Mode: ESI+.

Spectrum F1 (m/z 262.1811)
262.1801	100	precursor
58.0657	19	C3H8N+
57.0705	7	C4H9+
189.0910	7	C12H13O2+ (C4H11N lost)
245.1542	2	C16H21O2+ (NH3 lost)
161.0967	1	C11H13O+
197.1135	1
220.1708	1	C14H22NO+ (C2H2O lost)
225.9524	1
109.0105	1
168.0874	1
101.9243	1
ID: Composition C16H24NO2+; not identified further. Confidence 1.00. Observed at 7.0 min.

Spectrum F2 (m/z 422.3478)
73.0288	100	C3H5O2+
195.1230	92	C8H19O5+
89.0598	91
71.0860	61	C5H11+
133.0861	57
57.0704	51	C4H9+
85.1014	34	C6H13+
377.3272	12	C21H45O5+ (CH3NO lost)
223.1192	9
107.0703	6	C4H11O3+
235.0962	6
329.1372	6
ID: Ion C22H48NO6+, likely [M+NH4]+ of C22H44O6; structure open. Class: Carboxylic acids and derivatives. Confidence 0.94. Observed at 6.8 min.
Ranked candidates for C22H44O6 [M+NH4]+: CCCCCCCCCCCCCOCCOCCOCCOCCOC=O (in silico) 0.20; something else 0.80

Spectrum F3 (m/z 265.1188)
130.0500	100	C5H8NO3+
224.0298	78
84.0446	20	C4H6NO+
136.0759	15	C8H10NO+
91.0543	14	C7H7+ benzyl/tropylium
129.0659	13	C5H9N2O2+
147.0767	11	C5H11N2O3+
83.0606	4	C4H7N2+
101.0711	4	C4H9N2O+
ID: Best structure, with high confidence: Phenylacetylglutamine, NC(=O)CCC(NC(=O)Cc1ccccc1)C(=O)O (C13H16N2O4, [M+H]+). Class: Carboxylic acids and derivatives. Confidence 1.00. Observed at 7.0 min.
Ranked candidates for C13H16N2O4 [M+H]+: Phenylacetylglutamine, NC(=O)CCC(NC(=O)Cc1ccccc1)C(=O)O 1.00; something else 0.00

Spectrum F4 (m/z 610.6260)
282.2785	100	C18H36NO+
310.3094	86	C20H40NO+
74.0968	70	C4H12N+
281.2951	36	C18H37N2+
565.5661	33	C36H73N2O2+ (C2H7N lost)
309.3261	32	C20H41N2+
299.3043	26
327.3372	21	C20H43N2O+
87.0440	12	C4H7O2+
283.2814	5
224.0292	4
ID: Composition C38H80N3O2+; not identified further. This ion alone may not settle the call. Confidence 0.91. Observed at 7.0 min.

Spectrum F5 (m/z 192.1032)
146.0966	100	C10H12N+ (CH2O2 lost)
128.1071	58
146.0601	38	C9H8NO+ (C2H6O lost)
120.0809	27	C8H10N+ (C3H4O2 lost)
192.1008	14	precursor
149.0824	11
105.0699	7	C8H9+ (C3H5NO2 lost)
150.0552	7	C8H8NO2+ (C3H6 lost)
177.0422	6
147.0999	6
133.0650	5	C9H9O+ (C2H5NO lost)
108.9043	5
ID: Composition C11H14NO2+; not identified further. Confidence 1.00. Observed at 6.6 min.

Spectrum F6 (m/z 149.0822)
67.0295	100	C3H3N2+ (C4H6N2 lost)
105.0700	48
91.0543	33
106.0734	10
149.0824	9	precursor
108.0684	8
123.9643	8
109.0761	7	C6H9N2+ (CN2 lost)
124.9681	6
107.0605	5	C6H7N2+ (CH2N2 lost)
58.0657	5
ID: Composition C7H9N4+; not identified further. Confidence 1.00. Observed at 6.7 min.
Ranked candidates for C7H8N4 [M+H]+: (2,6-dimethylpyrimidin-4-yl)cyanamide, Cc1cc(NC#N)nc(C)n1 0.44; (4,6-Dimethylpyrimidin-2-yl)cyanamide, Cc1cc(C)nc(NC#N)n1 0.12; 5,7-dimethyl-[1,2,4]triazolo[1,5-a]pyrimidine, Cc1cc(C)n2ncnc2n1 0.09; something else 0.35

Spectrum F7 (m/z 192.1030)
146.0968	100	C10H12N+ (CH2O2 lost)
128.1072	64
146.0604	49	C9H8NO+ (C2H6O lost)
120.0810	32	C8H10N+ (C3H4O2 lost)
192.1014	18	precursor
149.0826	17
105.0701	7	C8H9+ (C3H5NO2 lost)
133.0647	7	C9H9O+ (C2H5NO lost)
150.0552	7	C8H8NO2+ (C3H6 lost)
133.1013	6	C10H13+ (CHNO2 lost)
177.0422	6
135.0445	5	C8H7O2+ (C3H7N lost)
108.0479	5
ID: Composition C11H14NO2+; not identified further. Confidence 1.00. Observed at 6.4 min.

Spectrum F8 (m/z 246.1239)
56.0501	100	C3H6N+
124.0872	68	C6H10N3+
218.1295	60	C12H16N3O+ (CO lost)
91.0545	56	C7H7+
129.0661	45	C5H9N2O2+
246.1244	41	precursor
84.0447	23	C4H6NO+
136.0761	19	C8H10NO+
97.0762	16	C5H9N2+
187.0862	10	C11H11N2O+ (C2H5NO lost)
125.0715	8	C6H9N2O+
159.0926	8	C10H11N2+ (C3H5NO2 lost)
83.0606	5	C4H7N2+
130.0502	5
99.0918	5	C5H11N2+
85.0287	5	C4H5O2+
ID: Composition C13H16N3O2+; not identified further. Confidence 0.99. Observed at 6.4 min.
Ranked candidates for C13H15N3O2 [M+H]+: Cc1c(N(C)C=O)c(=O)n(-c2ccccc2)n1C 0.26; something else 0.74

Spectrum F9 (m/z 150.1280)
150.1280	100	precursor
91.0544	89	C7H7+ (C3H9N lost)
67.0295	47
58.0657	14	C3H8N+ (C7H8 lost)
109.0763	7
108.0684	5
106.0736	4
68.0329	4
76.0761	4
ID: Composition C10H16N+; not identified further. Class: Benzene and substituted derivatives. Confidence 1.00. Observed at 6.9 min.

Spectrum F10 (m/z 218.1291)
56.0501	100	C3H6N+
97.0762	20	C5H9N2+
218.1291	14	precursor
159.0920	6	C10H11N2+ (C2H5NO lost)
99.0918	6
187.0869	5
125.0711	5
58.0657	4	C3H8N+
ID: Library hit: Noramidopyrine; C12H15N3O; [M+H]+; CNc1c(C)n(C)n(-c2ccccc2)c1=O. Regioisomers cannot be ruled out by MS2. Belongs to Azoles. Observed at 6.9 min.

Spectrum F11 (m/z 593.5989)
310.3098	100	C20H40NO+
309.3261	34	C20H41N2+
327.3370	22	C20H43N2O+
311.3126	7
224.0289	6
593.5976	6	precursor
ID: Composition C38H77N2O2+; not identified further. Class: Fatty Acyls. Confidence 1.00. Observed at 7.0 min.

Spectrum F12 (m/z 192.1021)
146.0966	100	C10H12N+ (CH2O2 lost)
128.1072	59
146.0604	35	C9H8NO+ (C2H6O lost)
120.0810	32	C8H10N+ (C3H4O2 lost)
192.1015	19	precursor
149.0825	13
105.0701	8	C8H9+ (C3H5NO2 lost)
150.0552	6	C8H8NO2+ (C3H6 lost)
133.0646	6	C9H9O+ (C2H5NO lost)
118.0655	5	C8H8N+ (C3H6O2 lost)
177.0424	5
108.9044	4
147.1000	4
ID: Composition C11H14NO2+; not identified further. Confidence 1.00. Observed at 6.8 min.

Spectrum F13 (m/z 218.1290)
56.0500	100	C3H6N+
97.0762	19	C5H9N2+
218.1291	15	precursor
159.0920	7	C10H11N2+ (C2H5NO lost)
125.0711	6
187.0868	6
99.0918	5
ID: [M+H]+, C12H15N3O, Cn1c(C)c(NC)c(=O)n1-c1ccccc1, Noramidopyrine [level 2]. Belongs to Organoheterocyclic compounds / Azoles. Observed at 6.7 min.

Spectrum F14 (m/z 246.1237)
124.0870	100	C6H10N3+
56.0501	95	C3H6N+
218.1291	61	C12H16N3O+ (CO lost)
91.0543	51	C7H7+
246.1243	42	precursor
129.0659	32	C5H9N2O2+
84.0445	21	C4H6NO+
136.0758	19	C8H10NO+
97.0762	19	C5H9N2+
187.0858	9
125.0712	9	C6H9N2O+
99.0918	7	C5H11N2+
159.0919	7	C10H11N2+ (C3H5NO2 lost)
83.0605	7	C4H7N2+
130.0499	7
85.0284	5	C4H5O2+
ID: Composition C13H16N3O2+; not identified further. Confidence 0.99. Observed at 7.0 min.
Ranked candidates for C13H15N3O2 [M+H]+: Cc1c(N(C)C=O)c(=O)n(-c2ccccc2)n1C 0.26; something else 0.74

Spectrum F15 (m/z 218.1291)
56.0500	100	C3H6N+
97.0762	19	C5H9N2+
218.1291	13	precursor
159.0919	6	C10H11N2+ (C2H5NO lost)
187.0868	6
99.0918	5
125.0711	5
58.0656	4	C3H8N+
ID: C12H15N3O, seen as [M+H]+. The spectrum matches Noramidopyrine, CNc1c(C)n(C)n(-c2ccccc2)c1=O (MSI level 2). No standard was run, so an isomer is possible. Class: Organoheterocyclic compounds / Azoles. Observed at 6.5 min.

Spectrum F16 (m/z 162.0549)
105.0336	100	C7H5O+ (C2H3NO lost)
162.0551	37	precursor
122.0714	8
121.0637	7
118.0652	7	C8H8N+ (CO2 lost)
120.0557	6
134.0603	5	C8H8NO+ (CO lost)
106.0371	4
81.0450	4
ID: Composition C9H8NO2+; not identified further. Confidence 1.00. Observed at 6.7 min.

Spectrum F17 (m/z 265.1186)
130.0500	100	C5H8NO3+
224.0298	84
84.0446	20	C4H6NO+
136.0759	16	C8H10NO+
91.0544	15	C7H7+ benzyl/tropylium
147.0766	13	C5H11N2O3+
129.0660	12	C5H9N2O2+
225.0326	4
ID: Best structure, with high confidence: Phenylacetylglutamine, NC(=O)CCC(NC(=O)Cc1ccccc1)C(=O)O (C13H16N2O4, [M+H]+). Class: Carboxylic acids and derivatives. Confidence 1.00. Observed at 6.8 min.
Ranked candidates for C13H16N2O4 [M+H]+: Phenylacetylglutamine, NC(=O)CCC(NC(=O)Cc1ccccc1)C(=O)O 1.00; something else 0.00

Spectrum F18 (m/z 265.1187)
130.0501	100	C5H8NO3+
224.0298	75
84.0446	18	C4H6NO+
136.0759	14	C8H10NO+
91.0543	13	C7H7+ benzyl/tropylium
129.0660	11	C5H9N2O2+
147.0766	10	C5H11N2O3+
83.0606	5	C4H7N2+
225.0331	4
ID: Best structure, with high confidence: Phenylacetylglutamine, NC(=O)CCC(NC(=O)Cc1ccccc1)C(=O)O (C13H16N2O4, [M+H]+). Class: Carboxylic acids and derivatives. Confidence 1.00. Observed at 6.6 min.
Ranked candidates for C13H16N2O4 [M+H]+: Phenylacetylglutamine, NC(=O)CCC(NC(=O)Cc1ccccc1)C(=O)O 1.00; something else 0.00

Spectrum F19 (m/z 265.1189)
130.0501	100	C5H8NO3+
224.0300	77
84.0447	21	C4H6NO+
91.0545	18	C7H7+ benzyl/tropylium
136.0759	17	C8H10NO+
147.0768	11	C5H11N2O3+
129.0660	10	C5H9N2O2+
225.0331	5
ID: Best structure, with high confidence: Phenylacetylglutamine, NC(=O)CCC(NC(=O)Cc1ccccc1)C(=O)O (C13H16N2O4, [M+H]+). Class: Carboxylic acids and derivatives. Confidence 1.00. Observed at 6.4 min.
Ranked candidates for C13H16N2O4 [M+H]+: Phenylacetylglutamine, NC(=O)CCC(NC(=O)Cc1ccccc1)C(=O)O 1.00; something else 0.00

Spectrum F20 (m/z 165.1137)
124.0872	100	C6H10N3+ (C2H3N lost)
122.0715	75	C6H8N3+ (C2H5N lost)
120.0811	35
83.0607	31	C4H7N2+ (C4H6N2 lost)
165.1140	25	precursor
125.0824	17	C5H9N4+ (C3H4 lost)
148.0866	17	C8H10N3+ (NH3 lost)
93.0577	12	C6H7N+•
107.0606	11	C6H7N2+ (C2H6N2 lost)
59.0610	8	C2H7N2+
123.0920	8	C7H11N2+ (CH2N2 lost)
147.0444	6
125.0712	6
123.0663	6	C5H7N4+ (C3H6 lost)
81.0450	5	C4H5N2+ (C4H8N2 lost)
119.0859	5
ID: Composition C8H13N4+; not identified further. Confidence 1.00. Observed at 6.4 min.

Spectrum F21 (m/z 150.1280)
150.1280	100	precursor
91.0544	95	C7H7+ (C3H9N lost)
67.0295	55
58.0657	14	C3H8N+ (C7H8 lost)
109.0766	9
110.0716	6
108.0686	5
105.0699	5	C8H9+ (C2H7N lost)
92.0576	4
107.0604	4
106.0734	4
122.0600	4
76.0760	4
ID: Composition C10H16N+; not identified further. Class: Benzene and substituted derivatives. Confidence 1.00. Observed at 6.7 min.

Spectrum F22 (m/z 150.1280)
150.1280	100	precursor
91.0544	90	C7H7+ (C3H9N lost)
67.0295	72
58.0657	14	C3H8N+ (C7H8 lost)
109.0762	7
110.0717	6
108.0686	5
132.0447	5
68.0328	5
106.0734	4
123.0807	4
ID: Composition C10H16N+; not identified further. Class: Benzene and substituted derivatives. Confidence 1.00. Observed at 6.5 min.

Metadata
Organism: Homo sapiens
Instrument: Q Exactive
Preparation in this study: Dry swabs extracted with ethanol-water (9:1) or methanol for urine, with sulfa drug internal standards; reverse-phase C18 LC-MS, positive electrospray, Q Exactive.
Extract: methanol
Method: C18 positive ESI, Q Exactive
Material: urine
Clinical group: healthy
Dataset: Amerindians UrbanizationGradient
Repository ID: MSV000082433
